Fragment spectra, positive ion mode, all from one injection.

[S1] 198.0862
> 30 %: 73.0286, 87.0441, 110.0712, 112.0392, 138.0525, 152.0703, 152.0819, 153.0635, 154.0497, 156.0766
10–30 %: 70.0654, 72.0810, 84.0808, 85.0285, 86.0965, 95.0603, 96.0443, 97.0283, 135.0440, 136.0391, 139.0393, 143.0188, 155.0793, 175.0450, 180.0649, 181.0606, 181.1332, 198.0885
Likely formula C8H11N3O3 ([M+H]+, ion C8H12N3O3+). Likely class: Carboxylic acids and derivatives. (p = 1.00). RT 0.3 min.
Peak formulas, by exact mass: 198.0885 C8H12N3O3+ precursor; 181.0606 C8H9N2O3+ (loss of NH3); 156.0766 C6H10N3O2+ (loss of C2H2O); 154.0497 C7H8NO3+ (loss of CH4N2); 152.0819 C7H10N3O+ (loss of CH2O2); 139.0393 C7H7O3+ (loss of CH5N3); 136.0391 C7H6NO2+ (loss of CH6N2O); 112.0392 C5H6NO2+ (loss of C3H6N2O); 110.0712 C5H8N3+ (loss of C3H4O3); 97.0283 C5H5O2+ (loss of C3H7N3O); 96.0443 C5H6NO+ (loss of C3H6N2O2); 95.0603 C5H7N2+ (loss of C3H5NO3); 87.0441 C4H7O2+ (loss of C4H5N3O); 86.0965 C5H12N+ (loss of C3N2O3); 85.0285 C4H5O2+ (loss of C4H7N3O); 84.0808 C5H10N+ (loss of C3H2N2O3); 73.0286 C3H5O2+ (loss of C5H7N3O); 72.0810 C4H10N+ (loss of C4H2N2O3); 70.0654 C4H8N+ (loss of C4H4N2O3)
Candidates for C8H11N3O3 [M+H]+, with the chance of each: N-Acetylhistidine, CC(=O)NC(Cc1cnc[nH]1)C(=O)O 23%; something else 77%

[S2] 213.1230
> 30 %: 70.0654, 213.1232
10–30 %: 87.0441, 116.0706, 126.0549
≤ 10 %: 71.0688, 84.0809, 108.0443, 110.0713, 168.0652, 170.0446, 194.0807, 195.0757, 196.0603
Likely formula C10H16N2O3 ([M+H]+, ion C10H17N2O3+). Likely class: Carboxylic acids and derivatives. (p = 0.94). RT 0.4 min.
Peak formulas, by exact mass: 213.1232 C10H17N2O3+ precursor; 168.0652 C8H10NO3+ (loss of C2H7N); 126.0549 C6H8NO2+ (loss of C4H9NO); 116.0706 C5H10NO2+ (loss of C5H7NO); 108.0443 C6H6NO+ (loss of C4H11NO2); 87.0441 C4H7O2+ (loss of C6H10N2O); 84.0809 C5H10N+ (loss of C5H7NO3); 70.0654 C4H8N+ (loss of C6H9NO3)
Candidates for C10H16N2O3 [M+H]+, with the chance of each: Pro-Pro, O=C(O)C1CCCN1C(=O)C1CCCN1 50%; 2-cyclopropyl-2-(pyrrolidine-2-carbonylamino)acetic acid, O=C(NC(C(=O)O)C1CC1)C1CCCN1 3%; something else 47%

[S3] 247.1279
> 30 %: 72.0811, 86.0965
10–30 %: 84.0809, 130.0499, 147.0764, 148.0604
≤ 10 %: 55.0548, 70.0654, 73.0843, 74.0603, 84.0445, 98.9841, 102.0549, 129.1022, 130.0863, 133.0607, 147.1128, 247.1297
Likely formula C10H18N2O5 ([M+H]+, ion C10H19N2O5+). Likely class: Carboxylic acids and derivatives. (p = 0.98). RT 0.3 min.
Peak formulas, by exact mass: 247.1297 C10H19N2O5+ precursor; 148.0604 C5H10NO4+ (loss of C5H9NO); 147.1128 C6H15N2O2+ (loss of C4H4O3); 147.0764 C5H11N2O3+ (loss of C5H8O2); 133.0607 C4H9N2O3+ (loss of C6H10O2); 130.0863 C6H12NO2+ (loss of C4H7NO3); 130.0499 C5H8NO3+ (loss of C5H11NO2); 129.1022 C6H13N2O+ (loss of C4H6O4); 102.0549 C4H8NO2+ (loss of C6H11NO3); 86.0965 C5H12N+ (loss of C5H7NO5); 84.0809 C5H10N+ (loss of C5H9NO5); 84.0445 C4H6NO+ (loss of C6H13NO4); 74.0603 C3H8NO+ (loss of C7H11NO4); 72.0811 C4H10N+ (loss of C6H9NO5); 70.0654 C4H8N+ (loss of C6H11NO5); 55.0548 C4H7+ (loss of C6H12N2O5)
Candidates for C10H18N2O5 [M+H]+, with the chance of each: Val-Glu, CC(C)C(N)C(=O)NC(CCC(=O)O)C(=O)O 30%; gamma-glutamylvaline, CC(C)C(NC(=O)CCC(N)C(=O)O)C(=O)O 4%; something else 66%

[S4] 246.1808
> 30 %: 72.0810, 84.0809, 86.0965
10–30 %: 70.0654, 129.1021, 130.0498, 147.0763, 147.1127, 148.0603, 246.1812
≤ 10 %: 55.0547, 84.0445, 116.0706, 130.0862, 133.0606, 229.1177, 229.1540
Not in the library, but it fragments like Lysyl-Isoleucine (CCC(C)C(NC(=O)C(N)CCCCN)C(=O)O) offset by -14.0157 = -CH2. 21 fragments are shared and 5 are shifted. Formula C11H23N3O3, [M+H]+. Likely change: one CH2 fewer (demethylated form or lower homolog). The link is tentative. RT 0.3 min.
Peak formulas, by exact mass: 246.1812 C11H24N3O3+ precursor; 229.1540 C11H21N2O3+ (loss of NH3); 147.1127 C6H15N2O2+ (loss of C5H9NO); 147.0763 C5H11N2O3+ (loss of C6H13N); 133.0606 C4H9N2O3+ (loss of C7H15N); 130.0862 C6H12NO2+ (loss of C5H12N2O); 130.0498 C5H8NO3+ (loss of C6H16N2); 129.1021 C6H13N2O+ (loss of C5H11NO2); 116.0706 C5H10NO2+ (loss of C6H14N2O); 86.0965 C5H12N+ (loss of C6H12N2O3); 84.0809 C5H10N+ (loss of C6H14N2O3); 84.0445 C4H6NO+ (loss of C7H18N2O2); 72.0810 C4H10N+ (loss of C7H14N2O3); 70.0654 C4H8N+ (loss of C7H16N2O3); 55.0547 C4H7+ (loss of C7H17N3O3)

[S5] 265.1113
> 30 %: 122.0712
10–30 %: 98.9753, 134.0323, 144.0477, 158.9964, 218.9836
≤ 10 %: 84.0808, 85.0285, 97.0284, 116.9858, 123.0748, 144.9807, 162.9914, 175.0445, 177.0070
Ion formula C12H17N4OS+; adduct and structure open. Likely class: Diazines. (p = 1.00). RT 0.3 min.
Peak formulas, by exact mass: 144.0477 C6H10NOS+ (loss of C6H7N3); 122.0712 C6H8N3+ (loss of C6H9NOS); 84.0808 C5H10N+ (loss of C7H7N3OS)

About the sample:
Organism: Mus musculus
Mass spectrometer: Q Exactive
Study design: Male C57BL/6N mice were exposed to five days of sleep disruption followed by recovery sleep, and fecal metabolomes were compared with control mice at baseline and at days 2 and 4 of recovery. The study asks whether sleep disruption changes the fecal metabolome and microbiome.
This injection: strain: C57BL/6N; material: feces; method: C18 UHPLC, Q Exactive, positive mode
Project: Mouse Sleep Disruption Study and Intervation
Tags: Sleep Disruption
MassIVE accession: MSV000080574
